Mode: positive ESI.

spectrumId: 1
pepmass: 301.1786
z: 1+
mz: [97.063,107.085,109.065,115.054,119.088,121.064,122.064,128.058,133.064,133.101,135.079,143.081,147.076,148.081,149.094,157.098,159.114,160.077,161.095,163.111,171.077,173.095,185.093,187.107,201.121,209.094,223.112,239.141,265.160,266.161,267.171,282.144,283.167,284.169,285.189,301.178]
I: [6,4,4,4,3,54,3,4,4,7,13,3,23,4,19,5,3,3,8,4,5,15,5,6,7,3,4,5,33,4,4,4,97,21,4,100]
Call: Ion C19H25O3+, likely [M+H]+ of C19H24O3; structure open. It comes off at 229 s.
Fragment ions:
97.063 = C6H9O+
107.085 = C8H11+
115.054 = C9H7+
121.064 = C8H9O+
133.064 = C9H9O+
133.101 = C10H13+
135.079 = C9H11O+
149.094 = C10H13O+
161.095 = C11H13O+
163.111 = C11H15O+
173.095 = C12H13O+
239.141 = C17H19O+ (loss of C2H6O2)
283.167 = C19H23O2+ (loss of H2O)
301.178 = precursor
Chance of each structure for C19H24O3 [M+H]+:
CC12C=CC(=O)C=C1CCC1C2C(O)CC2(C)C(=O)CCC12 (0.15)
CC12C=CC(=O)CC1=CC(O)C1C2CCC2(C)C(=O)CCC12 (0.04)
CC12C=CC(=O)C=C1CCC1C2CC(O)C2(C)C(=O)CCC12 (0.03)
14-Hydroxyandrosta-1,4-diene-3,17-dione, CC12C=CC(=O)C=C1CCC1C2CCC2(C)C(=O)CCC12O (0.03)
other (0.75)

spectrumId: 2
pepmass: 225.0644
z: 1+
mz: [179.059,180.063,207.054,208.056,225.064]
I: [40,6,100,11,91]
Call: C13H8N2O2, seen as [M+H]+; assigned to phenazine-1-carboxylic acid, O=C(O)c1cccc2nc3ccccc3nc12. It comes off at 248 s.
Fragment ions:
179.059 = C12H7N2+ (loss of CH2O2)
207.054 = C13H7N2O+ (loss of H2O)
225.064 = precursor
Chance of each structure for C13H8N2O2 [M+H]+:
phenazine-1-carboxylic acid, O=C(O)c1cccc2nc3ccccc3nc12 (0.95)
other (0.05)

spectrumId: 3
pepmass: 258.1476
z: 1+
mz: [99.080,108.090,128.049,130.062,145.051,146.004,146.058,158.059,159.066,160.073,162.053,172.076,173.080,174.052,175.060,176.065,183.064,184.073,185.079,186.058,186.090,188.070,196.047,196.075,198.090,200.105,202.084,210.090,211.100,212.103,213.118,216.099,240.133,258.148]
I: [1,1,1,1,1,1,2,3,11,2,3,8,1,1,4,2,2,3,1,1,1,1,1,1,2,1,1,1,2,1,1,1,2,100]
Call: Ion C16H20NO2+, likely [M+H]+ of C16H19NO2; structure open. It comes off at 268 s.
Fragment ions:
99.080 = C6H11O+
128.049 = C9H6N+
146.058 = C9H8NO+
158.059 = C10H8NO+
160.073 = C10H10NO+ (loss of C6H10O)
162.053 = C9H8NO2+ (loss of C7H12)
172.076 = C11H10NO+ (loss of C5H10O)
174.052 = C10H8NO2+ (loss of C6H12)
184.073 = C12H10NO+ (loss of C4H10O)
186.090 = C12H12NO+ (loss of C4H8O)
188.070 = C11H10NO2+ (loss of C5H10)
196.075 = C13H10NO+ (loss of C3H10O)
198.090 = C13H12NO+ (loss of C3H8O)
200.105 = C13H14NO+ (loss of C3H6O)
202.084 = C12H12NO2+ (loss of C4H8)
210.090 = C14H12NO+ (loss of C2H8O)
216.099 = C13H14NO2+ (loss of C3H6)
258.148 = precursor

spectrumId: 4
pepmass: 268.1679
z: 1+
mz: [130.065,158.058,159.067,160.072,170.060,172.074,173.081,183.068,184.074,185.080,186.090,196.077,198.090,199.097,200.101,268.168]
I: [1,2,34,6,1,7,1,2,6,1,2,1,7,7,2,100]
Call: Ion C18H22NO+, likely [M+H]+ of C18H21NO; structure open. It comes off at 285 s.
Fragment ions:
158.058 = C10H8NO+
172.074 = C11H10NO+ (loss of C7H12)
184.074 = C12H10NO+ (loss of C6H12)
186.090 = C12H12NO+ (loss of C6H10)
198.090 = C13H12NO+ (loss of C5H10)
268.168 = precursor
Chance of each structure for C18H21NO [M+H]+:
2-nona-3,6-dienyl-1H-quinolin-4-one, CCC=CCC=CCCc1cc(=O)c2ccccc2[nH]1 (0.30)
other (0.70)

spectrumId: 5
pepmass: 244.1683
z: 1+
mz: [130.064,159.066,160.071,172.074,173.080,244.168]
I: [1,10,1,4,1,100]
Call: C16H21NO, seen as [M+H]+; assigned to HHQ, CCCCCCCc1cc(=O)c2ccccc2[nH]1. Class: Quinolines and derivatives. It comes off at 286 s.
Fragment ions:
130.064 = C9H8N+
172.074 = C11H10NO+ (*CCc1cc(=O)c2ccccc2[nH]1)
244.168 = precursor
Chance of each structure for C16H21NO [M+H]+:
HHQ, CCCCCCCc1cc(=O)c2ccccc2[nH]1 (1.00)
other (0.00)

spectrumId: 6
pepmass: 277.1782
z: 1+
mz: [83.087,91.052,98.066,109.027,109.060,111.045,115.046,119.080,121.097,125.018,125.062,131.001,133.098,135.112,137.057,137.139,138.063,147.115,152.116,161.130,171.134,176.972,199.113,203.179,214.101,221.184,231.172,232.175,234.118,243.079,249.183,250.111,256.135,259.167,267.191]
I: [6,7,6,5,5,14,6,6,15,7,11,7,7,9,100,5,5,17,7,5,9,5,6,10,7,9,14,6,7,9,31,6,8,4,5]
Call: Ion formula C17H25O3+; adduct and structure open. It comes off at 290 s.
Fragment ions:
109.027 = C6H5O2+
111.045 = C6H7O2+
137.057 = C8H9O2+
147.115 = C11H15+
161.130 = C12H17+
203.179 = C15H23+ (loss of C2H2O3)
231.172 = C16H23O+ (loss of CH2O2)
249.183 = C16H25O2+ (loss of CO)
259.167 = C17H23O2+ (loss of H2O)

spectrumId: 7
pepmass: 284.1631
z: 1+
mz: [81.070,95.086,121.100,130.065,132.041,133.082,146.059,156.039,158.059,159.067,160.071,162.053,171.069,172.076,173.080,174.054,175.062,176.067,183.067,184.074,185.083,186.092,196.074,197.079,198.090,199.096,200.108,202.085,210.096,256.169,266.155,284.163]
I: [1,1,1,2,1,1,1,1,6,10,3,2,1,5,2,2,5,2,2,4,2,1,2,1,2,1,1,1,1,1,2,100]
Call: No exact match. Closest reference: a known compound, CCCCCC=CCc1c(C)c(O)c2ccccc2[n+]1[O-] ([M+H]+ 286.1802), shifted by -2.0157 (-H2). Ion C18H22NO2+, neutral C18H21NO2. Probably two fewer hydrogens (one more ring or double bond); the site is not known. The formula is firmer than the structure. It comes off at 290 s.
Fragment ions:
130.065 = C9H8N+
146.059 = C9H8NO+
158.059 = C10H8NO+
162.053 = C9H8NO2+
172.076 = C11H10NO+
174.054 = C10H8NO2+
184.074 = C12H10NO+
196.074 = C13H10NO+ (loss of C5H12O)
198.090 = C13H12NO+ (loss of C5H10O)
202.085 = C12H12NO2+ (loss of C6H10)
284.163 = precursor

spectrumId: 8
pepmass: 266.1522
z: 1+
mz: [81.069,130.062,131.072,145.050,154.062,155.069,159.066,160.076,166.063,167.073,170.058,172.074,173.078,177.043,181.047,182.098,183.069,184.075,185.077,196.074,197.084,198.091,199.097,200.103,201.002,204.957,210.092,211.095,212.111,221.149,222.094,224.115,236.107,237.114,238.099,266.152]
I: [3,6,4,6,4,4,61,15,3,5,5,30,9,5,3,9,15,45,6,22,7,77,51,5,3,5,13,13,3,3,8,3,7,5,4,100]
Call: Formula C18H19NO ([M+H]+), rings plus double bonds: 10. No structure assigned. It comes off at 298 s.
Fragment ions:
81.069 = C6H9+
160.076 = C10H10NO+
170.058 = C11H8NO+ (loss of C7H12)
172.074 = C11H10NO+ (loss of C7H10)
184.075 = C12H10NO+ (loss of C6H10)
196.074 = C13H10NO+ (loss of C5H10)
198.091 = C13H12NO+ (loss of C5H8)
236.107 = C16H14NO+ (loss of C2H6)
266.152 = precursor

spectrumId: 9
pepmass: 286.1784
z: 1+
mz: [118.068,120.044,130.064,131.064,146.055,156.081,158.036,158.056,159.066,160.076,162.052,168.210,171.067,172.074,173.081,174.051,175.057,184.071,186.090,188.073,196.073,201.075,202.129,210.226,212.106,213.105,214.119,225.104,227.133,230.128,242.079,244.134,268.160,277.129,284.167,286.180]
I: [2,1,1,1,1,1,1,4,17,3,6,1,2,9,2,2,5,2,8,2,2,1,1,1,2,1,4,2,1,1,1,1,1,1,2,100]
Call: Ion C18H24NO2+, likely [M+H]+ of C18H23NO2; structure open. It comes off at 310 s.
Fragment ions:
120.044 = C7H6NO+
130.064 = C9H8N+
172.074 = C11H10NO+
186.090 = C12H12NO+
212.106 = C14H14NO+ (loss of C4H10O)
214.119 = C14H16NO+ (loss of C4H8O)
286.180 = precursor
Chance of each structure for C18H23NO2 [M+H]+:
CCCCCC=CCc1c(C)c(O)c2ccccc2[n+]1[O-] (0.32)
1-hydroxy-3-methyl-2-[(E)-oct-2-enyl]quinolin-4-one, CCCCCC=CCc1c(C)c(=O)c2ccccc2n1O (0.03)
CC(=O)CCCCCCCc1cc(=O)c2ccccc2[nH]1 (0.03)
other (0.62)

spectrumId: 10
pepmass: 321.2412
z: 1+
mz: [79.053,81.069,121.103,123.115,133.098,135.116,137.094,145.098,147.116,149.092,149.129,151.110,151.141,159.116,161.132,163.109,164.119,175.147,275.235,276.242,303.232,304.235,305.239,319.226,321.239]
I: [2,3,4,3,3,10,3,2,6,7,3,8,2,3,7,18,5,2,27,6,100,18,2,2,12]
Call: Ion formula C20H33O3+; adduct and structure open. It comes off at 315 s.
Fragment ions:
135.116 = C10H15+
147.116 = C11H15+
151.110 = C10H15O+
161.132 = C12H17+
163.109 = C11H15O+
275.235 = C19H31O+ (loss of CH2O2)
303.232 = C20H31O2+ (loss of H2O)
321.239 = precursor

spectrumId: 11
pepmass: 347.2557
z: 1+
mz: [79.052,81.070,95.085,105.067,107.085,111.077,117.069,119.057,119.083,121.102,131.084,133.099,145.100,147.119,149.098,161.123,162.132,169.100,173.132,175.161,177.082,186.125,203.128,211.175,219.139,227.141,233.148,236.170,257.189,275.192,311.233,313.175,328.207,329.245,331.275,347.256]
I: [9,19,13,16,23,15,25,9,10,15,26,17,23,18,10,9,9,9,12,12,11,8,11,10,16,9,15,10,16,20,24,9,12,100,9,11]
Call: Ion formula C22H35O3+; adduct and structure open. It comes off at 328 s.
Fragment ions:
79.052 = C6H7+
81.070 = C6H9+
95.085 = C7H11+
107.085 = C8H11+
117.069 = C9H9+
121.102 = C9H13+
131.084 = C10H11+
133.099 = C10H13+
145.100 = C11H13+
169.100 = C13H13+
173.132 = C13H17+
257.189 = C18H25O+ (loss of C4H10O2)
311.233 = C22H31O+ (loss of 2 H2O)
329.245 = C22H33O2+ (loss of H2O)
347.256 = precursor

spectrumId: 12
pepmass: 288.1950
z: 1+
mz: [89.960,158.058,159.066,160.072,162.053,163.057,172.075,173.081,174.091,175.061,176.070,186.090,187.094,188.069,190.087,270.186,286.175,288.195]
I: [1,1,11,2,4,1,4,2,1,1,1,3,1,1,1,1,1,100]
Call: Ion formula C18H26NO2+; adduct and structure open. It comes off at 331 s.
Fragment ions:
158.058 = C10H8NO+
162.053 = C9H8NO2+
172.075 = C11H10NO+
174.091 = C11H12NO+
176.070 = C10H10NO2+
186.090 = C12H12NO+
188.069 = C11H10NO2+
288.195 = precursor

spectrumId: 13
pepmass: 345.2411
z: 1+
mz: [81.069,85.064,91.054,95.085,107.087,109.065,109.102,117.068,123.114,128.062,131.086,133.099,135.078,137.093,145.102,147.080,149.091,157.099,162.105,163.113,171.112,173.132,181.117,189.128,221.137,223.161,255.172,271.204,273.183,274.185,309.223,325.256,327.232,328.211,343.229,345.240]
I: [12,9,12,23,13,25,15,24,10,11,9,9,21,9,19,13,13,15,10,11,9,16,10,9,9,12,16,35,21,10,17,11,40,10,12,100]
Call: Ion formula C22H33O3+; adduct and structure open. It comes off at 336 s.
Fragment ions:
81.069 = C6H9+
85.064 = C5H9O+
91.054 = C7H7+
95.085 = C7H11+
109.065 = C7H9O+
117.068 = C9H9+
131.086 = C10H11+
133.099 = C10H13+
147.080 = C10H11O+
157.099 = C12H13+
173.132 = C13H17+
255.172 = C18H23O+ (loss of C4H10O2)
271.204 = C19H27O+ (loss of C3H6O2)
273.183 = C18H25O2+ (loss of C4H8O)
327.232 = C22H31O2+ (loss of H2O)
345.240 = precursor

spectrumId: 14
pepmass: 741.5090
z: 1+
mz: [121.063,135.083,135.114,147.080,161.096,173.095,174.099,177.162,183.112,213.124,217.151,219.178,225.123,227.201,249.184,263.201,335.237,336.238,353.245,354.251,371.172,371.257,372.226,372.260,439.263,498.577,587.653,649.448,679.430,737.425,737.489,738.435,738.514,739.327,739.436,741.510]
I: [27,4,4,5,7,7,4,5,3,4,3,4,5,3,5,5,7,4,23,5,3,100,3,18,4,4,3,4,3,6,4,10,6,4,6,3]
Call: Ion formula C48H69O6+; adduct and structure open. Class: Steroids and steroid derivatives. It comes off at 346 s.
Fragment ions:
121.063 = C8H9O+
147.080 = C10H11O+
173.095 = C12H13O+
177.162 = C13H21+
249.184 = C16H25O2+
353.245 = C24H33O2+
371.257 = C24H35O3+
741.510 = precursor

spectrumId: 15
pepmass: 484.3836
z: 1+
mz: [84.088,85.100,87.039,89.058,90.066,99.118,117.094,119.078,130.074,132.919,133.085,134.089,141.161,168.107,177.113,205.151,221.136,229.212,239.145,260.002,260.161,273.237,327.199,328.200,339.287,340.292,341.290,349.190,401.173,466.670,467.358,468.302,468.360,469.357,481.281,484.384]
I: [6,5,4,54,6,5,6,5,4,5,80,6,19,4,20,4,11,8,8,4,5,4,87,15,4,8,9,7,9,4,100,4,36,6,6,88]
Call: Ion formula C24H54NO8+; adduct and structure open. It comes off at 357 s.
Fragment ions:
85.100 = C6H13+
89.058 = C4H9O2+
133.085 = C6H13O3+
141.161 = C10H21+
221.136 = C10H21O5+
239.145 = C10H23O6+
327.199 = C14H31O8+
339.287 = C21H39O3+
467.358 = C24H51O8+ (loss of NH3)
484.384 = precursor

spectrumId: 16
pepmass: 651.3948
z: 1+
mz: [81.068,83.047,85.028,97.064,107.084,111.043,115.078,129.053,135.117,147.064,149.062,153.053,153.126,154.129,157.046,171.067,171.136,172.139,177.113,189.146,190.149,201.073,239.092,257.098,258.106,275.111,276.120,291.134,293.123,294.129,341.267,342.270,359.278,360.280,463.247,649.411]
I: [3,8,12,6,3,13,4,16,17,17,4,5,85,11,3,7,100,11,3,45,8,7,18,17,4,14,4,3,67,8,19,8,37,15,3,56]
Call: Ion C32H59O13+, likely [M+H]+ of C32H58O13; structure open. Class: Fatty Acyls. It comes off at 360 s.
Fragment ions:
83.047 = C5H7O+
85.028 = C4H5O2+
97.064 = C6H9O+
111.043 = C6H7O2+
129.053 = C6H9O3+
147.064 = C6H11O4+
153.053 = C8H9O3+
153.126 = C10H17O+
171.136 = C10H19O2+
189.146 = C10H21O3+
201.073 = C9H13O5+
239.092 = C12H15O5+
257.098 = C12H17O6+
275.111 = C12H19O7+
293.123 = C12H21O8+
341.267 = C20H37O4+
359.278 = C20H39O5+
Chance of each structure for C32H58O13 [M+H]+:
Rha-Rha-C10-C10, CCCCCCCC(CC(=O)O)OC(=O)CC(CCCCCCC)OC1OC(C)C(O)C(O)C1OC1OC(C)C(O)C(O)C1O (0.49)
CCCCCCCC(CC(=O)O)OC(=O)CC(CCCCCCC)OC1OC(C)C(O)C(OC2OC(C)C(O)C(O)C2O)C1O (0.08)
other (0.43)

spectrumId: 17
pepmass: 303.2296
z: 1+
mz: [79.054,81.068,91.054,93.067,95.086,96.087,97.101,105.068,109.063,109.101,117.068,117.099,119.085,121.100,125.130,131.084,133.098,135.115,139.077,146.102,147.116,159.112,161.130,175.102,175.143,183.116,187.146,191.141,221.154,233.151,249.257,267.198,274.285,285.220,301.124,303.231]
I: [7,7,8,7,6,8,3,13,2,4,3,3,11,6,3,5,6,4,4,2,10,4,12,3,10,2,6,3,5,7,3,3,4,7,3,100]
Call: Ion formula C20H31O2+; adduct and structure open. It comes off at 365 s.
Fragment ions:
79.054 = C6H7+
81.068 = C6H9+
91.054 = C7H7+
95.086 = C7H11+
97.101 = C7H13+
105.068 = C8H9+
109.063 = C7H9O+
109.101 = C8H13+
117.068 = C9H9+
119.085 = C9H11+
121.100 = C9H13+
131.084 = C10H11+
135.115 = C10H15+
147.116 = C11H15+
161.130 = C12H17+
187.146 = C14H19+
191.141 = C13H19O+
221.154 = C14H21O2+ (loss of C6H10)
233.151 = C15H21O2+ (loss of C5H10)
285.220 = C20H29O+ (loss of H2O)
303.231 = precursor

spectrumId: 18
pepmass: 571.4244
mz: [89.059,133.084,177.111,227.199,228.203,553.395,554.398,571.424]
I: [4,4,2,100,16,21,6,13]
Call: No confident match or formula. It comes off at 379 s.

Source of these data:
Organism or sample type: Homo sapiens
Instrument: maXis
Study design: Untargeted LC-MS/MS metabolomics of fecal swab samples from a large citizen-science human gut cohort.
Clinical group: healthy
Extract: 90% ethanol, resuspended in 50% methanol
Material: feces
Study: AmericanGut3K dataset
